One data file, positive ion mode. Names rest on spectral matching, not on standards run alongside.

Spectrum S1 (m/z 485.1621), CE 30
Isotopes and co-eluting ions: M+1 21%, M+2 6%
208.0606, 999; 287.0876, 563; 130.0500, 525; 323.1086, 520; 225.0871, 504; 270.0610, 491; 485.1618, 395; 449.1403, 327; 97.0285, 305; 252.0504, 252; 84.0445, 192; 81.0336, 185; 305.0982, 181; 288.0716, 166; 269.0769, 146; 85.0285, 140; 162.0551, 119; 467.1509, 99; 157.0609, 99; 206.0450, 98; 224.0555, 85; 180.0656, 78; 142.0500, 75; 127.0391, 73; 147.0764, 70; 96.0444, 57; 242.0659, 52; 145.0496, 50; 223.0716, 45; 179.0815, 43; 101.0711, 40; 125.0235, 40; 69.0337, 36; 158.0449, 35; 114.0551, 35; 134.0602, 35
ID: Ion C17H29N2O14+, likely [M+H]+ of C17H28N2O14; structure open. Estimated probability 0.91. Eluted at 594 s.
Annotated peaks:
81.0336 C5H5O+
84.0445 C4H6NO+
85.0285 C4H5O2+
96.0444 C5H6NO+
97.0285 C5H5O2+
101.0711 C4H9N2O+
125.0235 C6H5O3+
127.0391 C6H7O3+
130.0500 C5H8NO3+
142.0500 C6H8NO3+
145.0496 C6H9O4+
147.0764 C5H11N2O3+
157.0609 C6H9N2O3+
162.0551 C9H8NO2+
179.0815 C9H11N2O2+
180.0656 C9H10NO3+
206.0450 C10H8NO4+
208.0606 C10H10NO4+
223.0716 C10H11N2O4+
224.0555 C10H10NO5+
225.0871 C10H13N2O4+
242.0659 C10H12NO6+
252.0504 C11H10NO6+
287.0876 C11H15N2O7+
288.0716 C11H14NO8+
305.0982 C11H17N2O8+
323.1086 C11H19N2O9+
449.1403 C17H25N2O12+
467.1509 C17H27N2O13+
485.1618 C17H29N2O14+ (precursor)

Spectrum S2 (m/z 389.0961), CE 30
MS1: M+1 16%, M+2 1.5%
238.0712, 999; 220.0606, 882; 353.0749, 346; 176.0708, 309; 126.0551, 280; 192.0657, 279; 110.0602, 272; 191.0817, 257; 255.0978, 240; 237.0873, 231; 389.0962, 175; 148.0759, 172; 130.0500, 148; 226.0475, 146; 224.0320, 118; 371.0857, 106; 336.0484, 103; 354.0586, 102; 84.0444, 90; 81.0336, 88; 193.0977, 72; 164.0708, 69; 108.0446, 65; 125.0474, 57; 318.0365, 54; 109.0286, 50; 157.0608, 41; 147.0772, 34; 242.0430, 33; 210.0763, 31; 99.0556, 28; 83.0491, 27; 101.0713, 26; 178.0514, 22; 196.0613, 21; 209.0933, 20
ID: Ion C11H22N2O11P+, likely [M+H]+ of C11H21N2O11P; structure open. Estimated probability 0.95. Eluted at 595 s.
Annotated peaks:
81.0336 C5H5O+
84.0444 C4H6NO+
108.0446 C6H6NO+
109.0286 C6H5O2+
110.0602 C6H8NO+
126.0551 C6H8NO2+
130.0500 C5H8NO3+
148.0759 C9H10NO+
157.0608 C6H9N2O3+
164.0708 C9H10NO2+
176.0708 C10H10NO2+
191.0817 C10H11N2O2+
192.0657 C10H10NO3+
193.0977 C10H13N2O2+
224.0320 C6H11NO6P+
226.0475 C6H13NO6P+
336.0484 C11H15NO9P+
353.0749 C11H18N2O9P+
354.0586 C11H17NO10P+
371.0857 C11H20N2O10P+
389.0962 C11H22N2O11P+ (precursor)
Ranked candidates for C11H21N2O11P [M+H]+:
NC(=O)CCC(NCC(=O)C(O)C(O)C(O)COP(=O)(O)O)C(=O)O (in silico), p=0.11
NC(=O)CCC(N)C(=O)OCC(=O)C(O)C(O)C(O)COP(=O)(O)O, p=0.04
none of these, p=0.85

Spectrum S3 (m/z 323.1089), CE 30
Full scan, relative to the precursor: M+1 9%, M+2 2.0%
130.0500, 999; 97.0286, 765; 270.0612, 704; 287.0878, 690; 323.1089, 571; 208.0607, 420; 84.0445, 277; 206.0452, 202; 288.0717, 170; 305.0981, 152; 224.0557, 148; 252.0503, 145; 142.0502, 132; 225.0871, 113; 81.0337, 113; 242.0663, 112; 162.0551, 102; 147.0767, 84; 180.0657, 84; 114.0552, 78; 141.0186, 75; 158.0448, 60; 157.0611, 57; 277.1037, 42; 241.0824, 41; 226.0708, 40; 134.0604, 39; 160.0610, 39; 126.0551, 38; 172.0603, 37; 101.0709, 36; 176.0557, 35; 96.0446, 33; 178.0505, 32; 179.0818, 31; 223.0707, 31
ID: Ion C11H19N2O9+, likely [M+H]+ of C11H18N2O9; structure open. Class: Carboxylic acids and derivatives. Estimated probability 0.95. Eluted at 595 s.
Annotated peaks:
81.0337 C5H5O+
84.0445 C4H6NO+
97.0286 C5H5O2+
114.0552 C5H8NO2+
130.0500 C5H8NO3+
141.0186 C6H5O4+
142.0502 C6H8NO3+
147.0767 C5H11N2O3+
157.0611 C6H9N2O3+
158.0448 C6H8NO4+
162.0551 C9H8NO2+
180.0657 C9H10NO3+
206.0452 C10H8NO4+
208.0607 C10H10NO4+
224.0557 C10H10NO5+
225.0871 C10H13N2O4+
241.0824 C10H13N2O5+
242.0663 C10H12NO6+
252.0503 C11H10NO6+
270.0612 C11H12NO7+
277.1037 C10H17N2O7+
287.0878 C11H15N2O7+
288.0717 C11H14NO8+
305.0981 C11H17N2O8+
323.1089 C11H19N2O9+ (precursor)

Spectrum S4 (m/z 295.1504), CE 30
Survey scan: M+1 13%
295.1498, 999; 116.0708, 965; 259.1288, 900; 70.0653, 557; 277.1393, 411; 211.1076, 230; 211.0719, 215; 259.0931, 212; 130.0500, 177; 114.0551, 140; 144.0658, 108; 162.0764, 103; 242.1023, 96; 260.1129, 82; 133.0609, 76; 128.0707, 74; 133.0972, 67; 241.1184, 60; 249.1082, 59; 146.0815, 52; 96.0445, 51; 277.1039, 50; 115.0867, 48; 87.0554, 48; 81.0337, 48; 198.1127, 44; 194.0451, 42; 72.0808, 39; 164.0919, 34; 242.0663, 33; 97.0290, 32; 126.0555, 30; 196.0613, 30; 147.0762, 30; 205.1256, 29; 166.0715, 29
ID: Ion C11H23N2O7+, likely [M+H]+ of C11H22N2O7; structure open. Estimated probability 0.99. Eluted at 595 s.
Annotated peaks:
70.0653 C4H8N+
72.0808 C4H10N+
81.0337 C5H5O+
87.0554 C3H7N2O+
96.0445 C5H6NO+
114.0551 C5H8NO2+
115.0867 C5H11N2O+
116.0708 C5H10NO2+
128.0707 C6H10NO2+
130.0500 C5H8NO3+
133.0609 C4H9N2O3+
133.0972 C5H13N2O2+
144.0658 C6H10NO3+
146.0815 C6H12NO3+
162.0764 C6H12NO4+
198.1127 C10H16NO3+
211.0719 C9H11N2O4+
211.1076 C10H15N2O3+
241.1184 C11H17N2O4+
242.1023 C11H16NO5+
249.1082 C9H17N2O6+
259.1288 C11H19N2O5+
260.1129 C11H18NO6+
277.1393 C11H21N2O6+
295.1498 C11H23N2O7+ (precursor)
Ranked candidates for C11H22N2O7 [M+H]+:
NC(CCCNCC(=O)C(O)C(O)C(O)CO)C(=O)O (in silico), p=0.11
NCCCC(NCC(=O)C(O)C(O)C(O)CO)C(=O)O, p=0.06
none of these, p=0.83

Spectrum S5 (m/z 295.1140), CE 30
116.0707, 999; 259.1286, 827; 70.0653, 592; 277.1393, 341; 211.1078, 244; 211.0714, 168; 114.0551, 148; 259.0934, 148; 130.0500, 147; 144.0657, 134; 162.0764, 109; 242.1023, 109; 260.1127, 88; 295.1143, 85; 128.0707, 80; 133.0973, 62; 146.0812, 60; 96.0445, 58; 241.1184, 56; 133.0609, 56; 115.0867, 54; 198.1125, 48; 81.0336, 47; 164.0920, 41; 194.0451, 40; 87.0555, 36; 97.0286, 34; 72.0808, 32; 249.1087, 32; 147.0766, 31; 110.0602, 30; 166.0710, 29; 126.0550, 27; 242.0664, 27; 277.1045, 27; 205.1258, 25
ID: Ion C10H19N2O8+, likely [M+H]+ of C10H18N2O8; structure open. Estimated probability 0.98. Eluted at 596 s.
Annotated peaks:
70.0653 C4H8N+
81.0336 C5H5O+
96.0445 C5H6NO+
114.0551 C5H8NO2+
115.0867 C5H11N2O+
116.0707 C5H10NO2+
128.0707 C6H10NO2+
130.0500 C5H8NO3+
133.0609 C4H9N2O3+
133.0973 C5H13N2O2+
144.0657 C6H10NO3+
146.0812 C6H12NO3+
162.0764 C6H12NO4+
164.0920 C6H14NO4+
194.0451 C9H8NO4+
211.0714 C9H11N2O4+
259.0934 C10H15N2O6+
295.1143 C10H19N2O8+ (precursor)

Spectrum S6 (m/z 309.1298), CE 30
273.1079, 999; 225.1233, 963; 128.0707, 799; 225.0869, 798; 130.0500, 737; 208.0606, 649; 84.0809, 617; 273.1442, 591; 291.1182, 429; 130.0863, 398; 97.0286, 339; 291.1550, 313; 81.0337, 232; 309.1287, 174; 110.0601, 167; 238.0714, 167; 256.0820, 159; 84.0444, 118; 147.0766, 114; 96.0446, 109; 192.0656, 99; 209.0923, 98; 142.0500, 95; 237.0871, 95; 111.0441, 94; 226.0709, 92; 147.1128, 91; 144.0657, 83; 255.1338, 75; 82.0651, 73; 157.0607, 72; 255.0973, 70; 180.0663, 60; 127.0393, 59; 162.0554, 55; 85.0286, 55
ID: Ion C11H21N2O8+, likely [M+H]+ of C11H20N2O8; structure open. Estimated probability 0.99. Eluted at 597 s.
Annotated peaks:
81.0337 C5H5O+
82.0651 C5H8N+
84.0444 C4H6NO+
84.0809 C5H10N+
85.0286 C4H5O2+
96.0446 C5H6NO+
97.0286 C5H5O2+
110.0601 C6H8NO+
111.0441 C6H7O2+
127.0393 C6H7O3+
128.0707 C6H10NO2+
130.0500 C5H8NO3+
130.0863 C6H12NO2+
142.0500 C6H8NO3+
144.0657 C6H10NO3+
147.0766 C5H11N2O3+
147.1128 C6H15N2O2+
157.0607 C6H9N2O3+
162.0554 C9H8NO2+
180.0663 C9H10NO3+
192.0656 C10H10NO3+
208.0606 C10H10NO4+
209.0923 C10H13N2O3+
225.0869 C10H13N2O4+
226.0709 C10H12NO5+
237.0871 C11H13N2O4+
238.0714 C11H12NO5+
255.0973 C11H15N2O5+
256.0820 C11H14NO6+
273.1079 C11H17N2O6+
291.1182 C11H19N2O7+
309.1287 C11H21N2O8+ (precursor)
Ranked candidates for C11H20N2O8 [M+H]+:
NC(=O)CCC(NCC(=O)C(O)C(O)C(O)CO)C(=O)O, p=0.48
none of these, p=0.52

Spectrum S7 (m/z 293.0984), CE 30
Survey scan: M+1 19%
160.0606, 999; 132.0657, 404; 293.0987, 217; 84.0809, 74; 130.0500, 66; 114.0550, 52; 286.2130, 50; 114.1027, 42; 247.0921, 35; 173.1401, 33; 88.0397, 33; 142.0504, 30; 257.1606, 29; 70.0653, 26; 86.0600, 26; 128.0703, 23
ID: Putatively EDTA (C10H16N2O8, [M+H]+): O=C(O)CN(CCN(CC(=O)O)CC(=O)O)CC(=O)O. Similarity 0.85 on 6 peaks. Eluted at 597 s.
Annotated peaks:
86.0600 C4H8NO+
88.0397 C3H6NO2+
114.0550 C5H8NO2+
132.0657 C5H10NO3+
160.0606 C6H10NO4+ (piece *CCN(CC(=O)O)CC(=O)O)
247.0921 C9H15N2O6+
293.0987 C10H17N2O8+ (precursor)

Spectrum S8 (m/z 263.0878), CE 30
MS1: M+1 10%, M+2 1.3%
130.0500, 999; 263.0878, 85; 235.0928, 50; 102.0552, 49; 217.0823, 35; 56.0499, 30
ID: Ion C9H15N2O7+, likely [M+H]+ of C9H14N2O7; structure open. Estimated probability 0.98. Eluted at 598 s.
Annotated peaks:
102.0552 C4H8NO2+
130.0500 C5H8NO3+
235.0928 C8H15N2O6+
263.0878 C9H15N2O7+ (precursor)
Ranked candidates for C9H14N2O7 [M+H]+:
O=CN(CCN(CC(=O)O)CC(=O)O)CC(=O)O (in silico), p=0.21
none of these, p=0.79

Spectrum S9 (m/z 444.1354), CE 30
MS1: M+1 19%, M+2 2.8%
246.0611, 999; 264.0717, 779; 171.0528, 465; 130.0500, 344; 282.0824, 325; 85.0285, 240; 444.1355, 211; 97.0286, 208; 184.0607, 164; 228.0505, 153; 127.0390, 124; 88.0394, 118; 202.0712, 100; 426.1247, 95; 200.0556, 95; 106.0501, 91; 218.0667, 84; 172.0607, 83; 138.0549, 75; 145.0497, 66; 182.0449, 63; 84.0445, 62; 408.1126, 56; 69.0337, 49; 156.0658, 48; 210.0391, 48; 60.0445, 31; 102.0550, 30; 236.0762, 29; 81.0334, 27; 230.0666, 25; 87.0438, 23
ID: Ion C15H26NO14+, likely [M+H]+ of C15H25NO14; structure open. Estimated probability 0.95. Eluted at 598 s.
Annotated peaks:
69.0337 C4H5O+
84.0445 C4H6NO+
85.0285 C4H5O2+
88.0394 C3H6NO2+
97.0286 C5H5O2+
106.0501 C3H8NO3+
127.0390 C6H7O3+
130.0500 C5H8NO3+
138.0549 C7H8NO2+
145.0497 C6H9O4+
156.0658 C7H10NO3+
171.0528 C7H9NO4+•
172.0607 C7H10NO4+
182.0449 C8H8NO4+
184.0607 C8H10NO4+
200.0556 C8H10NO5+
202.0712 C8H12NO5+
210.0391 C9H8NO5+
218.0667 C8H12NO6+
228.0505 C9H10NO6+
246.0611 C9H12NO7+
264.0717 C9H14NO8+
282.0824 C9H16NO9+
426.1247 C15H24NO13+
444.1355 C15H26NO14+ (precursor)

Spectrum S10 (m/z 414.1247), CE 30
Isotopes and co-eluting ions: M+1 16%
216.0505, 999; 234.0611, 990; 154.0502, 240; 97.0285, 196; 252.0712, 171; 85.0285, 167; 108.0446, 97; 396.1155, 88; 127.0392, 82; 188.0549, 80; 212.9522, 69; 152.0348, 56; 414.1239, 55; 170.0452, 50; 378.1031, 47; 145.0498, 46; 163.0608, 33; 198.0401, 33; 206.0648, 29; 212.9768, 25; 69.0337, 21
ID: Ion C14H24NO13+, likely [M+H]+ of C14H23NO13; structure open. Estimated probability 0.93. Eluted at 599 s.
Annotated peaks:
85.0285 C4H5O2+
97.0285 C5H5O2+
108.0446 C6H6NO+
127.0392 C6H7O3+
145.0498 C6H9O4+
152.0348 C7H6NO3+
154.0502 C7H8NO3+
170.0452 C7H8NO4+
188.0549 C7H10NO5+
212.9522 C3HO11+
216.0505 C8H10NO6+
234.0611 C8H12NO7+
252.0712 C8H14NO8+
378.1031 C14H20NO11+
414.1239 C14H24NO13+ (precursor)
Ranked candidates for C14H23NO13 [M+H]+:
O=C(O)CNC(=O)C1OC(O)C(O)C(O)C1OC1OC(CO)C(O)C(O)C1O (in silico), p=0.06
O=C(O)CNC(=O)C1OC(O)C(OC2OC(CO)C(O)C(O)C2O)C(O)C1O (in silico), p=0.05
none of these, p=0.89

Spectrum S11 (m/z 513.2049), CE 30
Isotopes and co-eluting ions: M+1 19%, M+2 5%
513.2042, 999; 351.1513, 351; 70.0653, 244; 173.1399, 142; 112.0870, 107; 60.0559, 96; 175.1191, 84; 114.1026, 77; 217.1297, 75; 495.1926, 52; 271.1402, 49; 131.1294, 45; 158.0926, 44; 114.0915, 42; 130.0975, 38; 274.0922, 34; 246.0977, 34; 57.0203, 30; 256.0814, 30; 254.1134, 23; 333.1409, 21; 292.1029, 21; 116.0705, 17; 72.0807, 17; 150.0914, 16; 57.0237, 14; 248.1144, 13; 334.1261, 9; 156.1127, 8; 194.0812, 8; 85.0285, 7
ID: Ion C18H33N4O13+, likely [M+H]+ of C18H32N4O13; structure open. Estimated probability 0.96. Eluted at 599 s.
Annotated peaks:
70.0653 C4H8N+
72.0807 C4H10N+
112.0870 C5H10N3+
114.0915 C6H12NO+
114.1026 C5H12N3+
116.0705 C5H10NO2+
130.0975 C5H12N3O+
131.1294 C5H15N4+
150.0914 C9H12NO+
158.0926 C6H12N3O2+
173.1399 C7H17N4O+
175.1191 C6H15N4O2+
217.1297 C8H17N4O3+
246.0977 C10H16NO6+
254.1134 C11H16N3O4+
256.0814 C11H14NO6+
271.1402 C11H19N4O4+
274.0922 C11H16NO7+
292.1029 C11H18NO8+
333.1409 C12H21N4O7+
351.1513 C12H23N4O8+
495.1926 C18H31N4O12+
513.2042 C18H33N4O13+ (precursor)

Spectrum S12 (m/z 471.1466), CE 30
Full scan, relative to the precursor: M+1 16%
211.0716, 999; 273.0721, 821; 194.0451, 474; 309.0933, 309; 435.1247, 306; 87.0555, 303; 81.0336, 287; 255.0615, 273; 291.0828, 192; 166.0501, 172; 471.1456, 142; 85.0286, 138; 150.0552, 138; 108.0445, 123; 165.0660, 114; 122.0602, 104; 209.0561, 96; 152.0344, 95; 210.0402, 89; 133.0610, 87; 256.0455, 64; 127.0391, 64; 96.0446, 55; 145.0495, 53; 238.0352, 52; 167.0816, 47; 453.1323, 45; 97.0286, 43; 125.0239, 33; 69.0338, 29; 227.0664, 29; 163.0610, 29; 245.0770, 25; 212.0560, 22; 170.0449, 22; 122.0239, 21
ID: Ion C16H27N2O14+, likely [M+H]+ of C16H26N2O14; structure open. Estimated probability 0.95. Eluted at 599 s.
Annotated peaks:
81.0336 C5H5O+
85.0286 C4H5O2+
87.0555 C3H7N2O+
96.0446 C5H6NO+
97.0286 C5H5O2+
108.0445 C6H6NO+
122.0602 C7H8NO+
127.0391 C6H7O3+
133.0610 C4H9N2O3+
145.0495 C6H9O4+
150.0552 C8H8NO2+
152.0344 C7H6NO3+
165.0660 C8H9N2O2+
166.0501 C8H8NO3+
167.0816 C8H11N2O2+
194.0451 C9H8NO4+
209.0561 C9H9N2O4+
210.0402 C9H8NO5+
211.0716 C9H11N2O4+
238.0352 C10H8NO6+
255.0615 C10H11N2O6+
256.0455 C10H10NO7+
273.0721 C10H13N2O7+
291.0828 C10H15N2O8+
309.0933 C10H17N2O9+
435.1247 C16H23N2O12+
471.1456 C16H27N2O14+ (precursor)

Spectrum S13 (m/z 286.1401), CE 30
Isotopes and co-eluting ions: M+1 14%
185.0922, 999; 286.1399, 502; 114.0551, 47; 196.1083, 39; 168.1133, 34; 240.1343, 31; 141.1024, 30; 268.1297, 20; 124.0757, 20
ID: The ion is C12H20N3O5+. Class: Carboxylic acids and derivatives. Estimated probability 0.99. Eluted at 600 s.
Annotated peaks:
114.0551 C5H8NO2+
185.0922 C8H13N2O3+
286.1399 C12H20N3O5+ (precursor)

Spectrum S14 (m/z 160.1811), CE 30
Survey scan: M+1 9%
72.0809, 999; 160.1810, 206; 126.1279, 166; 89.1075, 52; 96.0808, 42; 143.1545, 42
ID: The ion is C8H22N3+. Estimated probability 1.00. Eluted at 601 s.
Annotated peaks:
72.0809 C4H10N+
89.1075 C4H13N2+
143.1545 C8H19N2+
160.1810 C8H22N3+ (precursor)

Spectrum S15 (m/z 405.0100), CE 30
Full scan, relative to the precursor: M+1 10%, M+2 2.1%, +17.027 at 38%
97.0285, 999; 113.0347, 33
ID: [M+H]+, C9H14N2O12P2, O=c1ccn(C2OC(COP(=O)(O)OP(=O)(O)O)C(O)C2O)c(=O)[nH]1, Uridine 5'-diphosphate [level 2]. Eluted at 602 s.
Annotated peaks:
97.0285 C5H5O2+
113.0347 C4H5N2O2+ (piece *n1ccc(=O)[nH]c1=O)

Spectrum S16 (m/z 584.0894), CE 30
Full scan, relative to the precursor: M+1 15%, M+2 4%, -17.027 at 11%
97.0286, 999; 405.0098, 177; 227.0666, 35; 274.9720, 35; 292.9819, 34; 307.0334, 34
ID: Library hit: Uridine diphosphate glucose; C15H24N2O17P2; [M+NH4]+; O=c1nc(O)ccn1C1OC(COP(=O)(O)OP(=O)(O)OC2OC(CO)C(O)C(O)C2O)C(O)C1O. A positional isomer or stereoisomer could give the same spectrum. Eluted at 603 s.
Annotated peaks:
97.0286 C5H5O2+
227.0666 C9H11N2O5+
274.9720 C5H9O9P2+
292.9819 C5H11O10P2+
307.0334 C9H12N2O8P+
405.0098 C9H15N2O12P2+

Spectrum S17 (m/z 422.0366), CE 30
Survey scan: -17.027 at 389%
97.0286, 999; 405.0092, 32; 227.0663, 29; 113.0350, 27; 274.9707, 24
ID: Level 2: Uridine 5'-diphosphate | C9H14N2O12P2 | [M+NH4]+ | O=c1ccn(C2OC(COP(=O)(O)OP(=O)(O)O)C(O)C2O)c(=O)[nH]1. Eluted at 603 s.
Annotated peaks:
97.0286 C5H5O2+
227.0663 C9H11N2O5+ (piece *CC1OC(n2ccc(=O)[nH]c2=O)C(O)C1O)
274.9707 C7H4N2O8P+
405.0092 C9H15N2O12P2+

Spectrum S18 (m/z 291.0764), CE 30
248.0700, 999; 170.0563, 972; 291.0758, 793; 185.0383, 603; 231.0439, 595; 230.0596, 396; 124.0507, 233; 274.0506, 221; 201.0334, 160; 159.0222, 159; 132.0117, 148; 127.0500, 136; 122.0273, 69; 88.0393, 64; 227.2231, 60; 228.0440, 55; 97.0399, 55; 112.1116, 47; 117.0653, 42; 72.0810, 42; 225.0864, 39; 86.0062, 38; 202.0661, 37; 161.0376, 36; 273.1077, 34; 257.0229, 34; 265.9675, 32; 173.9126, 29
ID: Ion C9H15N4O5S+, likely [M+H]+ of C9H14N4O5S; structure open. Class: Carboxylic acids and derivatives. Estimated probability 0.94. Eluted at 608 s.
Annotated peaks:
72.0810 C4H10N+
88.0393 C3H6NO2+
97.0399 C4H5N2O+
112.1116 C7H14N+
117.0653 C4H9N2O2+
122.0273 C3H8NO2S+
124.0507 C5H6N3O+
127.0500 C5H7N2O2+
132.0117 C4H6NO2S+
159.0222 C5H7N2O2S+
170.0563 C6H8N3O3+
185.0383 C7H9N2O2S+
201.0334 C7H9N2O3S+
228.0440 C8H10N3O3S+
230.0596 C8H12N3O3S+
231.0439 C8H11N2O4S+
248.0700 C8H14N3O4S+
291.0758 C9H15N4O5S+ (precursor)

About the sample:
Species: Arabidopsis thaliana
Acquired on: Thermo Q Exactive HF hybrid Orbitrap
This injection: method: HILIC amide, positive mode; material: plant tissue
Title: Arabidopsis Nit1 knockout metabolomics
